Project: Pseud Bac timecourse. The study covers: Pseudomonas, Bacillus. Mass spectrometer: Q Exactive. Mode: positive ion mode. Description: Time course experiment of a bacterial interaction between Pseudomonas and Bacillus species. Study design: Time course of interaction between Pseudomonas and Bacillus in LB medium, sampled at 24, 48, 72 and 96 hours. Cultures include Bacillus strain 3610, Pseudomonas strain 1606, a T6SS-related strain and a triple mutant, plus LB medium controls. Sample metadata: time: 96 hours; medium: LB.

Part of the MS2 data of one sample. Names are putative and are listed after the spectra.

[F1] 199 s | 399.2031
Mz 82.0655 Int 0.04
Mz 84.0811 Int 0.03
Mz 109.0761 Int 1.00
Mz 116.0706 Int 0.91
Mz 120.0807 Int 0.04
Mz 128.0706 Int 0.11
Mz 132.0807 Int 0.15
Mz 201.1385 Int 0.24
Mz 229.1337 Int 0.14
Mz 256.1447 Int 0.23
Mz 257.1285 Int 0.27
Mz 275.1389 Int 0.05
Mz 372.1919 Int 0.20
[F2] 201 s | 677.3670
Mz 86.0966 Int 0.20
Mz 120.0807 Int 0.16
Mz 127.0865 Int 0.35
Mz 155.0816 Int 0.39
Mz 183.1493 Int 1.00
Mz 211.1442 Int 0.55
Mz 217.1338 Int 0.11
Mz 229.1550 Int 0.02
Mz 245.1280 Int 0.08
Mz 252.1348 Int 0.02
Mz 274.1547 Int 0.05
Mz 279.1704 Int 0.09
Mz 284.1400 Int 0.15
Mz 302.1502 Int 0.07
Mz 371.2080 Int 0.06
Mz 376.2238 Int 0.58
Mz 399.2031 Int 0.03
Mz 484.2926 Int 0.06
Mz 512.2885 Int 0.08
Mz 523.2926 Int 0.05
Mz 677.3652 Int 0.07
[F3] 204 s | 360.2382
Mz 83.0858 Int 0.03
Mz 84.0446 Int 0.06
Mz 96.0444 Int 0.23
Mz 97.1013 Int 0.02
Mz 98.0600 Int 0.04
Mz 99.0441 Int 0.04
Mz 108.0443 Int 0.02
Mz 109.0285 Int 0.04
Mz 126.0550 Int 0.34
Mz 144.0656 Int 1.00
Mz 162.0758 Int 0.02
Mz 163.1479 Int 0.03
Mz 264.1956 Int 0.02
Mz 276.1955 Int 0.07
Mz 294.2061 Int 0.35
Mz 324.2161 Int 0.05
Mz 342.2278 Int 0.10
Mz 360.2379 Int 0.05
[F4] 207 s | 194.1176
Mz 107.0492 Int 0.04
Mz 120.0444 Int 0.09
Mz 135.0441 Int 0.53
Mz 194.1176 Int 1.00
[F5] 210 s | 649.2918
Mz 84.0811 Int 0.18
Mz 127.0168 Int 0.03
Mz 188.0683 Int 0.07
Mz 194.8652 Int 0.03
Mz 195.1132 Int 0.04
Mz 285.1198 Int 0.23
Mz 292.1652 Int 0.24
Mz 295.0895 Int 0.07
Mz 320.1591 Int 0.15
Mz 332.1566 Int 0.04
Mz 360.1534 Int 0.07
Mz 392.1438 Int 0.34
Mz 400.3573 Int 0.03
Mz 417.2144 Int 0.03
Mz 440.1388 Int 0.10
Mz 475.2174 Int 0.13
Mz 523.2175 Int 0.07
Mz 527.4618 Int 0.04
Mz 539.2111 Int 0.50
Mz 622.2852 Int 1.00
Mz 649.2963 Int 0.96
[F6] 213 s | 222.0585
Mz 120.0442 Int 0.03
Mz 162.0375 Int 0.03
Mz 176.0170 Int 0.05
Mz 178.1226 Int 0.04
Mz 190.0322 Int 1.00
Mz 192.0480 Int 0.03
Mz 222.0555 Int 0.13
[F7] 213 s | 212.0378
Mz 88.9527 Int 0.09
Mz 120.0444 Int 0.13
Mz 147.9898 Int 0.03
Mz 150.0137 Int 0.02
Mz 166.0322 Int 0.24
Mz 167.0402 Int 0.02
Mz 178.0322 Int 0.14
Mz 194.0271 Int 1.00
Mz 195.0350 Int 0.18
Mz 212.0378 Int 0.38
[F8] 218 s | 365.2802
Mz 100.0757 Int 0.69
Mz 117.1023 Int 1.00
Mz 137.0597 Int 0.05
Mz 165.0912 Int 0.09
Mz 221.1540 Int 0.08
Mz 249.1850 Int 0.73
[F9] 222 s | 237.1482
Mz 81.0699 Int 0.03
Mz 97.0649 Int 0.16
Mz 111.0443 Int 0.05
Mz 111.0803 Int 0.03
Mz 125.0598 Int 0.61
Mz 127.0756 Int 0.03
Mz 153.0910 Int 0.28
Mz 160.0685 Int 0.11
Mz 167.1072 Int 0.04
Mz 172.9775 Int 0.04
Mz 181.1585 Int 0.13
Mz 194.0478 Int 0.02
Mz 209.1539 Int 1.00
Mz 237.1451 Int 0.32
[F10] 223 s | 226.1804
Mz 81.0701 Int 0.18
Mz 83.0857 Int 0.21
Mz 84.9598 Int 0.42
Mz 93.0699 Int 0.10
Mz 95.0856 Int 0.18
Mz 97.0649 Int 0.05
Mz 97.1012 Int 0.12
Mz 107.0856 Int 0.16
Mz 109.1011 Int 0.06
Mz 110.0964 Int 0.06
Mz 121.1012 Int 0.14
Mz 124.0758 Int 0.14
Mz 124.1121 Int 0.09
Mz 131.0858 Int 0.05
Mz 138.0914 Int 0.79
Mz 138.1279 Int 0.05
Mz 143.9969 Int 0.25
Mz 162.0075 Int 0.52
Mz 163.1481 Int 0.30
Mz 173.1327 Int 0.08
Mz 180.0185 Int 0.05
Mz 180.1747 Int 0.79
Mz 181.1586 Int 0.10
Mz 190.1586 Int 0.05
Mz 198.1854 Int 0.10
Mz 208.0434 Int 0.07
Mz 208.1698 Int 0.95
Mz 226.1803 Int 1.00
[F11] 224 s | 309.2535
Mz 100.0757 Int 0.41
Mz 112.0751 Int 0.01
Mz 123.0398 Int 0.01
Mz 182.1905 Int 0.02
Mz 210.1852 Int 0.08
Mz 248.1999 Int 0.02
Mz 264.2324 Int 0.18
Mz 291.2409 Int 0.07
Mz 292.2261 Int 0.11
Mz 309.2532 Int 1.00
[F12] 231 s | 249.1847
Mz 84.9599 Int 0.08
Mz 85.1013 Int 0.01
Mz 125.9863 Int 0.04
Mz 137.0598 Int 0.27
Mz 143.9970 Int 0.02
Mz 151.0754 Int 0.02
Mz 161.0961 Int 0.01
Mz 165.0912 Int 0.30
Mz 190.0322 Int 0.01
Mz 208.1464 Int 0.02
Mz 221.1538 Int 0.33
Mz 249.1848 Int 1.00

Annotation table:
F1 (399.2031): C21H27N4O4+; most likely C21H26N4O4 as [M+H]+. No structure assigned. Likely class: Carboxylic acids and derivatives. Estimated probability 0.99.
Candidates for C21H26N4O4 [M+H]+, with the chance of each: 17% N#CCN1CCCC1C(=O)NC(Cc1ccccc1)C(=O)N1CCCC1C(=O)O (in silico); 83% none of these
F2 (677.3670): C36H49N6O7+; most likely C36H48N6O7 as [M+H]+. No structure assigned. Likely class: Polypeptides.
F3 (360.2382): Fragment formulas: 342.2278 C18H32NO5+, 294.2061 C17H28NO3+, 276.1955 C17H26NO2+, 144.0656 C6H10NO3+, 126.0550 C6H8NO2+, 96.0444 C5H6NO+. Ion formula C18H34NO6+; adduct and structure open. Estimated probability 1.00.
F4 (194.1176): Ion formula C11H16NO2+; adduct and structure open. Estimated probability 1.00.
Candidates for C11H16NO2 [M]+, with the chance of each: 30% (4-carboxyphenyl)methyl-trimethylazanium, C[N+](C)(C)Cc1ccc(C(=O)O)cc1; 70% none of these
F5 (649.2918): No confident match or formula.
F6 (222.0585): C11H12NO2S+; most likely C11H11NO2S as [M+H]+. No structure assigned.
Candidates for C11H11NO2S [M+H]+, with the chance of each: 7% 2-[4-(methoxymethyl)-1,3-thiazol-2-yl]phenol, COCc1csc(-c2ccccc2O)n1; 6% 4-[4-(methoxymethyl)-1,3-thiazol-2-yl]phenol, COCc1csc(-c2ccc(O)cc2)n1; 87% none of these
F7 (212.0378): C9H10NO3S+; most likely C9H9NO3S as [M+H]+. No structure assigned.
F8 (365.2802): C21H37N2O3+; most likely C21H36N2O3 as [M+H]+. No structure assigned. Estimated probability 0.71.
F9 (237.1482): Ion formula C14H21O3+; adduct and structure open.
F10 (226.1804): Ion formula C13H24NO2+; adduct and structure open. Estimated probability 0.99.
F11 (309.2535): Ion formula C18H33N2O2+; adduct and structure open.
F12 (249.1847): Ion formula C16H25O2+; adduct and structure open.
Candidates for C16H24O2 [M+H]+, with the chance of each: 28% 2-hexyl-6-methoxy-4-prop-2-enylphenol, C=CCc1cc(CCCCCC)c(O)c(OC)c1; 4% 3-hexyl-2-methoxy-4-prop-2-enylphenol, C=CCc1ccc(O)c(OC)c1CCCCCC; 68% none of these
